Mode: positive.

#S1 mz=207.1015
147.080|1.000 [C10H11O+ (loss of C2H4O2)] 161.096|0.793 [C11H13O+ (loss of CH2O2)] 189.091|0.751 [C12H13O2+ (loss of H2O)] 207.102|0.455 [C12H15O3+ precursor] 175.039|0.430 162.037|0.406 91.054|0.368 [C7H7+] 131.049|0.337 [C9H7O+ (loss of C3H8O2)] 84.960|0.293 105.070|0.278 [C8H9+] 119.085|0.277 [C9H11+ (loss of C3H4O3)] 119.049|0.267 [C8H7O+ (loss of C4H8O2)] 147.117|0.258 147.044|0.253 [C9H7O2+ (loss of C3H8O)] 133.101|0.203 [C10H13+ (loss of C2H2O3)] 143.085|0.203 [C11H11+ (loss of CH2O2 + H2O)] 107.049|0.190 [C7H7O+] 156.068|0.169 189.048|0.160 133.065|0.142 [C9H9O+ (loss of C3H6O2)] 143.997|0.136 67.055|0.132 [C5H7+]
Annotation: Ion formula C12H15O3+; adduct and structure open. It comes off at 3.0 min.

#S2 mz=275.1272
85.028|1.000 [C4H5O2+] 95.085|0.732 [C7H11+] 93.070|0.624 [C7H9+] 81.070|0.578 [C6H9+] 170.044|0.578 275.126|0.523 [C16H19O4+ precursor] 177.091|0.506 [C11H13O2+ (loss of C5H6O2)] 133.101|0.502 [C10H13+] 61.040|0.495 105.070|0.431 [C8H9+] 147.117|0.422 [C11H15+] 175.112|0.407 [C12H15O+] 119.085|0.377 [C9H11+] 67.055|0.375 [C5H7+] 229.075|0.368 170.060|0.364 159.117|0.352 [C12H15+] 69.070|0.341 [C5H9+] 109.101|0.339 [C8H13+] 193.122|0.333 [C12H17O2+ (loss of C4H2O2)] 151.112|0.328 [C10H15O+] 229.122|0.314 [C15H17O2+ (loss of CH2O2)]
Annotation: Level 4: C16H19O4+. It comes off at 3.0 min.

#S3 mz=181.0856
135.080|1.000 [C9H11O+ (loss of CH2O2)] 105.033|0.920 [C7H5O+ (loss of C3H8O2)] 153.091|0.753 [C9H13O2+ (loss of CO)] 93.070|0.457 [C7H9+ (loss of C3H4O3)] 139.075|0.422 [C8H11O2+ (loss of C2H2O)] 111.080|0.354 [C7H11O+ (loss of C3H2O2)] 67.054|0.347 [C5H7+] 181.086|0.242 [C10H13O3+ precursor] 79.054|0.220 [C6H7+] 117.070|0.204 [C9H9+ (loss of CH2O2 + H2O)] 55.018|0.202 [C3H3O+] 107.085|0.198 [C8H11+ (loss of C2H2O3)] 109.101|0.196 [C8H13+ (loss of C2O3)] 106.037|0.150 91.054|0.134 [C7H7+ (loss of C3H6O3)] 81.070|0.112 [C6H9+] 83.086|0.107 [C6H11+ (loss of C4H2O3)] 111.044|0.086 [C6H7O2+ (loss of C4H6O)] 163.075|0.085 [C10H11O2+ (loss of H2O)] 119.085|0.067 [C9H11+ (loss of CH2O3)] 125.096|0.066 [C8H13O+ (loss of C2O2)] 107.049|0.064 [C7H7O+ (loss of C3H6O2)]
Annotation: Ion formula C10H13O3+; adduct and structure open. It comes off at 3.0 min.

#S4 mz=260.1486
86.096|1.000 [C5H12N+] 214.144|0.361 [C11H20NO3+ (loss of CH2O2)] 61.040|0.222 201.112|0.205 [C10H17O4+ (loss of C2H5NO)] 101.060|0.151 [C5H9O2+] 132.102|0.146 [C6H14NO2+] 130.050|0.138 [C5H8NO3+] 196.133|0.130 [C11H18NO2+ (loss of CH2O2 + H2O)] 111.044|0.123 [C6H7O2+] 172.079|0.093 129.055|0.082 [C6H9O3+] 137.096|0.081 [C9H13O+] 103.058|0.078 119.085|0.071 [C9H11+] 95.085|0.065 [C7H11+] 242.138|0.064 [C12H20NO4+ (loss of H2O)] 147.077|0.056 129.066|0.052 128.070|0.048 [C6H10NO2+] 84.044|0.046 [C4H6NO+] 55.055|0.045 [C4H7+] 147.065|0.045 [C6H11O4+]
Annotation: C12H22NO5+; most likely C12H21NO5 as [M+H]+. No structure assigned. Likely class: Carboxylic acids and derivatives. It comes off at 3.0 min.
Ranked candidates for C12H21NO5 [M+H]+: 6-[(1-carboxy-3-methylbutyl)amino]-6-oxohexanoic acid, CC(C)CC(NC(=O)CCCCC(=O)O)C(=O)O (in silico) (0.05) | CCC(C)C(NC(=O)CCCCC(=O)O)C(=O)O (in silico) (0.05) | not listed (0.90)

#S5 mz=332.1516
130.050|1.000 [C5H8NO3+] 85.028|0.281 [C4H5O2+] 84.044|0.241 [C4H6NO+] 93.070|0.228 [C7H9+] 122.027|0.219 [C3H8NO2S+] 151.112|0.198 [C10H15O+] 133.101|0.188 [C10H13+] 105.070|0.187 [C8H9+] 88.039|0.129 [C3H6NO2+] 164.037|0.122 [C5H10NO3S+] 81.070|0.081 [C6H9+] 91.054|0.076 [C7H7+] 123.117|0.072 [C9H15+] 86.032|0.058 109.101|0.050 [C8H13+] 107.085|0.042 [C8H11+] 162.022|0.038 60.081|0.036 95.049|0.034 97.065|0.033 134.104|0.033 95.086|0.031
Annotation: C15H26NO5S+; most likely C15H25NO5S as [M+H]+. No structure assigned. Likely class: Carboxylic acids and derivatives. It comes off at 3.0 min.

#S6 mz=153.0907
93.070|1.000 [C7H9+ (loss of C2H4O2)] 67.054|0.841 [C5H7+ (loss of C4H6O2)] 153.091|0.733 [C9H13O2+ precursor] 109.101|0.715 [C8H13+ (loss of CO2)] 107.085|0.680 [C8H11+ (loss of CH2O2)] 81.070|0.549 [C6H9+ (loss of C3H4O2)] 125.096|0.439 [C8H13O+ (loss of CO)] 79.054|0.329 [C6H7+ (loss of C3H6O2)] 55.018|0.287 [C3H3O+ (loss of C6H10O)] 135.117|0.279 55.055|0.266 [C4H7+ (loss of C5H6O2)] 69.070|0.259 [C5H9+ (loss of C4H4O2)] 97.065|0.250 [C6H9O+ (loss of C3H4O)] 110.060|0.248 126.055|0.233 95.085|0.225 [C7H11+ (loss of C2H2O2)] 136.039|0.201 111.080|0.191 [C7H11O+ (loss of C2H2O)] 135.080|0.189 [C9H11O+ (loss of H2O)] 111.044|0.180 [C6H7O2+ (loss of C3H6)] 91.054|0.168 [C7H7+ (loss of C2H6O2)] 107.049|0.164 [C7H7O+ (loss of C2H6O)]
Annotation: Ion formula C9H13O2+; adduct and structure open. It comes off at 3.0 min.

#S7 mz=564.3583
89.060|1.000 [C4H9O2+] 133.086|0.596 [C6H13O3+] 177.112|0.136 [C8H17O4+] 87.044|0.054 [C4H7O2+] 70.065|0.046 131.071|0.027 [C6H11O3+] 244.997|0.024 134.090|0.023 125.160|0.022 59.966|0.020 57.964|0.017
Annotation: [M+NH4]+ of C24H50O13. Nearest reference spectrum dodecaethylene glycol, OCCOCCOCCOCCOCCOCCOCCOCCOCCOCCOCCOCCO; the fit is partial, so an isomer is as likely. Belongs to Organooxygen compounds. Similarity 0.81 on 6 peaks. It comes off at 3.0 min.

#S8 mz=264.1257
125.096|1.000 [C8H13O+] 97.101|0.718 [C7H13+] 247.099|0.373 [C11H19O4S+ (loss of NH3)] 143.107|0.295 [C8H15O2+] 115.057|0.229 [C6H11S+] 83.086|0.216 [C6H11+] 55.055|0.184 [C4H7+] 107.085|0.090 [C8H11+] 81.070|0.061 [C6H9+] 264.126|0.059 [C11H22NO4S+ precursor] 69.034|0.058 [C4H5O+] 67.054|0.052 [C5H7+] 55.018|0.046 [C3H3O+] 69.070|0.044 [C5H9+] 163.003|0.041 79.054|0.038 126.099|0.038 218.120|0.037 83.049|0.037 88.039|0.036 130.050|0.033 157.068|0.031
Annotation: Ion formula C11H22NO4S+; adduct and structure open. Likely class: Carboxylic acids and derivatives. It comes off at 3.0 min.

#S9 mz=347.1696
85.028|1.000 [C4H5O2+] 133.101|0.859 [C10H13+] 135.117|0.807 [C10H15+] 107.085|0.776 [C8H11+] 93.070|0.592 [C7H9+] 153.127|0.576 [C10H17O+] 159.117|0.559 [C12H15+] 81.070|0.519 [C6H9+] 147.117|0.485 [C11H15+] 145.101|0.483 [C11H13+] 105.070|0.474 [C8H9+] 109.101|0.471 [C8H13+] 293.138|0.427 [C16H21O5+ (loss of 3 H2O)] 141.018|0.417 [C6H5O4+] 121.101|0.365 [C9H13+] 311.148|0.352 [C16H23O6+ (loss of 2 H2O)] 139.111|0.349 [C9H15O+] 275.127|0.311 [C16H19O4+ (loss of H8O4)] 95.085|0.311 [C7H11+] 181.122|0.309 [C11H17O2+] 97.028|0.309 [C5H5O2+] 122.027|0.297
Annotation: Ion formula C16H27O8+; adduct and structure open. It comes off at 3.0 min.

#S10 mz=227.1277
191.106|1.000 [C12H15O2+ (loss of 2 H2O)] 145.101|0.459 [C11H13+ (loss of CH6O4)] 163.112|0.432 [C11H15O+ (loss of CH2O2 + H2O)] 173.096|0.421 [C12H13O+ (loss of 3 H2O)] 107.049|0.268 [C7H7O+] 149.096|0.248 [C10H13O+ (loss of C2H6O3)] 209.117|0.236 [C12H17O3+ (loss of H2O)] 131.085|0.226 [C10H11+ (loss of C2H8O4)] 121.101|0.218 [C9H13+] 163.002|0.191 155.085|0.143 [C12H11+ (loss of H8O4)] 79.054|0.120 [C6H7+] 107.085|0.116 [C8H11+] 67.055|0.116 [C5H7+] 135.117|0.114 [C10H15+ (loss of C2H4O4)] 97.065|0.110 [C6H9O+] 93.070|0.106 [C7H9+] 125.096|0.103 [C8H13O+] 95.049|0.102 [C6H7O+] 81.070|0.098 [C6H9+] 109.101|0.094 [C8H13+] 125.060|0.091 [C7H9O2+]
Annotation: C12H19O4+; most likely C12H18O4 as [M+H]+. No structure assigned. It comes off at 3.0 min.

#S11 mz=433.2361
85.028|1.000 [C4H5O2+] 433.236|0.599 [C20H37N2O6S+ precursor] 253.143|0.299 [C14H21O4+] 130.086|0.240 [C6H12NO2+] 144.102|0.199 [C7H14NO2+] 60.081|0.161 [C3H10N+] 151.112|0.142 [C10H15O+] 169.122|0.118 [C10H17O2+] 123.117|0.091 [C9H15+] 81.070|0.085 [C6H9+] 122.027|0.074 [C3H8NO2S+] 109.101|0.068 [C8H13+] 298.200|0.047 [C16H28NO4+] 84.081|0.045 [C5H10N+] 133.101|0.045 [C10H13+] 67.054|0.039 95.049|0.038 148.097|0.034 254.146|0.024 256.154|0.023 86.032|0.023 69.070|0.022
Annotation: C20H37N2O6S+; most likely C20H36N2O6S as [M+H]+. No structure assigned. It comes off at 3.0 min.
Ranked candidates for C20H36N2O6S [M+H]+: CCCCCC=CC(CC(=O)OC(CC(=O)[O-])C[N+](C)(C)C)SCC(N)C(=O)O (in silico) (0.14) | CCCCCC=CC(CC(=O)OC(CCC(=O)[O-])[N+](C)(C)C)SCC(N)C(=O)O (in silico) (0.03) | not listed (0.83)

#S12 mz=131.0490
103.054|1.000 [C8H7+ (loss of CO)] 131.049|0.396 [C9H7O+ precursor] 77.013|0.161 98.024|0.150 61.040|0.104 84.044|0.083 86.018|0.067 86.096|0.052 56.965|0.051 89.018|0.049 68.008|0.049 104.057|0.046 84.081|0.038 116.997|0.036 95.049|0.036 87.004|0.033 98.987|0.025 113.964|0.022 107.029|0.018 88.023|0.013 88.004|0.013 85.065|0.011
Annotation: Ion formula C9H7O+; adduct and structure open. It comes off at 3.0 min.
Ranked candidates: Indenone, O=C1C=Cc2ccccc21 as [M+H]+ (0.05) | Cinnamic acid, O=C(O)C=Cc1ccccc1 as [M+H-H2O]+ (0.05) | not listed (0.90)

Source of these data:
Sample origin: Homo sapiens
MS platform: Q Exactive
Preparation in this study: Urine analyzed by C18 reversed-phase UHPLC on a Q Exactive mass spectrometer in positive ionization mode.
Method: C18 RP-UHPLC positive mode, Q Exactive
Clinical group: type 1 diabetes
Material: urine
Dataset: SEED Grants - - Urine
Keywords: GNPS, Urine, SEED Grants, Metabolomics
